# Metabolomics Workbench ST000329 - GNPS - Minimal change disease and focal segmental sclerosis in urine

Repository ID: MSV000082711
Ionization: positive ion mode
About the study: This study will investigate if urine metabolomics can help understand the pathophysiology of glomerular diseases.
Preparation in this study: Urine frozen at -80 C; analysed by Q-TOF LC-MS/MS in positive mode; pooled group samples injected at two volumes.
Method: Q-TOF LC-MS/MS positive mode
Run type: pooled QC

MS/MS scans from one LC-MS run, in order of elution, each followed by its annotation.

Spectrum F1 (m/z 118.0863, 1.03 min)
58.065:100 = C3H8N+, 59.070:24, 59.086:18 = C4H11+, 88.988:7, 118.088:7, 102.056:5
Interpretation: Composition C5H12NO2+; not identified further.

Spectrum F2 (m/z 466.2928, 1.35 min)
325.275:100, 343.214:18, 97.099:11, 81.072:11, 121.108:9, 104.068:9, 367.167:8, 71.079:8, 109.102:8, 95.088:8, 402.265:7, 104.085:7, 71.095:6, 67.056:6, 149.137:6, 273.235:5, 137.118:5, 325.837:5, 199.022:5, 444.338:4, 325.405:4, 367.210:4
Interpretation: Fragments are those of a lysophosphatidylethanolamine. Mass fits LPE 17:1, C22H44NO7P, as [M+H]+. The chain is known only by its carbons and double bonds.

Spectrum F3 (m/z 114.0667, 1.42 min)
44.050:100 = C2H6N+, 109.986:11, 100.864:8, 92.016:8
Interpretation: Composition C4H8N3O+; not identified further.
Structure candidates for C4H7N3O [M+H]+, most likely first: Creatinine, CN1CC(=O)NC1=N: 15%; not listed: 85%

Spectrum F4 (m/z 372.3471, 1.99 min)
283.262:100 = C18H35O2+, 81.066:22, 55.053:18, 57.071:14, 284.269:10, 283.355:10, 342.735:8, 277.221:8, 284.868:8, 354.341:7, 71.095:7, 322.394:7, 107.930:6, 199.241:6 = C14H31+, 133.066:6
Interpretation: Composition C22H46NO3+; not identified further.

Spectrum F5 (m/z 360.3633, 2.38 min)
91.054:100 = C7H7+, 360.361:66 = C25H46N+ precursor, 268.298:50 = C18H38N+, 58.065:28 = C3H8N+, 330.155:22, 248.201:11, 58.085:9, 89.948:9, 191.016:8, 238.142:7, 291.729:7
Interpretation: [M]+ of C25H46N: Cetalkonium, CCCCCCCCCCCCCCCC[N+](C)(C)Cc1ccccc1, or an isomer much like it. Likely class: Benzene and substituted derivatives.
Structure candidates for C25H46N [M]+, most likely first: Cetalkonium, CCCCCCCCCCCCCCCC[N+](C)(C)Cc1ccccc1: 94%; not listed: 6%
